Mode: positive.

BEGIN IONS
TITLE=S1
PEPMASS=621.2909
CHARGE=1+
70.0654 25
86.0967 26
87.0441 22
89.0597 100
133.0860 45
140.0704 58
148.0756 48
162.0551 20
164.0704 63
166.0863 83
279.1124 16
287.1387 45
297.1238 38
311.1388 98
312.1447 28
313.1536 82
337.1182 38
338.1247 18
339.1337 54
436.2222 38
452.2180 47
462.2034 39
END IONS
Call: Likely formula C33H40N4O8 ([M+H]+, ion C33H41N4O8+). (p = 0.95). tR 224 s.
Peak formulas, by exact mass: 70.0654 C4H8N+; 86.0967 C5H12N+; 87.0441 C4H7O2+; 140.0704 C7H10NO2+; 148.0756 C9H10NO+; 162.0551 C9H8NO2+; 164.0704 C9H10NO2+; 166.0863 C9H12NO2+; 279.1124 C17H15N2O2+; 287.1387 C16H19N2O3+; 297.1238 C17H17N2O3+; 311.1388 C18H19N2O3+; 313.1536 C18H21N2O3+; 337.1182 C19H17N2O4+; 338.1247 C16H20NO7+; 339.1337 C19H19N2O4+; 436.2222 C25H30N3O4+; 452.2180 C25H30N3O5+; 462.2034 C26H28N3O5+

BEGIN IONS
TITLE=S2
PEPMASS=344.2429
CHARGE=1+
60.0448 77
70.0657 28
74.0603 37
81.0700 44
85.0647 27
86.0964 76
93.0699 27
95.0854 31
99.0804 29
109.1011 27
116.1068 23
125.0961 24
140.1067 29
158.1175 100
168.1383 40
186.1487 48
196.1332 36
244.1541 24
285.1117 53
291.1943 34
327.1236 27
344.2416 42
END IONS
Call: Formula C18H33NO5 ([M+H]+), rings plus double bonds: 3. No structure assigned. tR 223 s.
Peak formulas, by exact mass: 60.0448 C2H6NO+; 70.0657 C4H8N+; 74.0603 C3H8NO+; 81.0700 C6H9+; 85.0647 C5H9O+; 86.0964 C5H12N+; 93.0699 C7H9+; 95.0854 C7H11+; 99.0804 C6H11O+; 109.1011 C8H13+; 116.1068 C6H14NO+; 125.0961 C8H13O+; 140.1067 C8H14NO+; 158.1175 C8H16NO2+; 168.1383 C10H18NO+; 186.1487 C10H20NO2+; 196.1332 C11H18NO2+; 244.1541 C12H22NO4+; 291.1943 C18H27O3+; 344.2416 precursor

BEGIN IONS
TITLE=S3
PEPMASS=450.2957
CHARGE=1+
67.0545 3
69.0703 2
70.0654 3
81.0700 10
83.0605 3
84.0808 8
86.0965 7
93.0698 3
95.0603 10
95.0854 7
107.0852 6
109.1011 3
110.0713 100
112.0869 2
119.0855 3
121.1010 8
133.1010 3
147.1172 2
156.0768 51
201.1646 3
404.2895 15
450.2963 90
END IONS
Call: Tentative composition C24H40N3O5+. (p = 0.58). tR 223 s.
Peak formulas, by exact mass: 81.0700 C6H9+; 84.0808 C5H10N+; 86.0965 C5H12N+; 95.0603 C5H7N2+; 95.0854 C7H11+; 107.0852 C8H11+; 110.0713 C5H8N3+; 121.1010 C9H13+; 156.0768 C6H10N3O2+; 404.2895 C23H38N3O3+; 450.2963 precursor

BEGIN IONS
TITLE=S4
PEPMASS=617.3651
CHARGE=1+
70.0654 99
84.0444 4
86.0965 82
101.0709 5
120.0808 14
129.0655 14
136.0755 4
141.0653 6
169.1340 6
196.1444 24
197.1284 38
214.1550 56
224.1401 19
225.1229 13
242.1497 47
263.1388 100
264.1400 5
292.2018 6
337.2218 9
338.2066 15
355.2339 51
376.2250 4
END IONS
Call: Likely formula C31H48N6O7 ([M+H]+, ion C31H49N6O7+). Likely class: Polypeptides. (p = 0.93). tR 225 s.
Peak formulas, by exact mass: 70.0654 C4H8N+; 84.0444 C4H6NO+; 86.0965 C5H12N+; 101.0709 C4H9N2O+; 120.0808 C8H10N+; 129.0655 C5H9N2O2+; 141.0653 C6H9N2O2+; 169.1340 C9H17N2O+; 196.1444 C10H18N3O+; 197.1284 C10H17N2O2+; 214.1550 C10H20N3O2+; 224.1401 C11H18N3O2+; 225.1229 C11H17N2O3+; 242.1497 C11H20N3O3+; 263.1388 C14H19N2O3+; 292.2018 C16H26N3O2+; 337.2218 C16H33O7+; 338.2066 C17H28N3O4+; 355.2339 C17H31N4O4+

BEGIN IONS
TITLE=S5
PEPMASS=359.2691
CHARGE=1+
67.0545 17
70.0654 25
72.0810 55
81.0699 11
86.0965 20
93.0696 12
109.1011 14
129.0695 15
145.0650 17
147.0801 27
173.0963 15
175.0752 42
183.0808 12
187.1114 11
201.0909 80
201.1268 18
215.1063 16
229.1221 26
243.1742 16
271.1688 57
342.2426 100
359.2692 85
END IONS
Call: C22H35N2O2+ fits the precursor and fragments; [M+H]+ of C22H34N2O2. Structure not assigned. tR 222 s.
Peak formulas, by exact mass: 67.0545 C5H7+; 70.0654 C4H8N+; 72.0810 C4H10N+; 81.0699 C6H9+; 86.0965 C5H12N+; 93.0696 C7H9+; 109.1011 C8H13+; 129.0695 C10H9+; 145.0650 C10H9O+; 147.0801 C10H11O+; 173.0963 C12H13O+; 175.0752 C11H11O2+; 183.0808 C13H11O+; 187.1114 C13H15O+; 201.0909 C13H13O2+; 201.1268 C14H17O+; 215.1063 C14H15O2+; 229.1221 C15H17O2+; 243.1742 C17H23O+; 271.1688 C18H23O2+; 342.2426 C22H32NO2+; 359.2692 precursor

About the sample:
Organism: Homo sapiens
MS platform: Q Exactive
Preparation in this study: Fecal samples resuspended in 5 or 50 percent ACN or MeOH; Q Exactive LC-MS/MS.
Material: feces
Extract: 50% acetonitrile
Dataset: Fecal characterization test dataset
Tags: feces
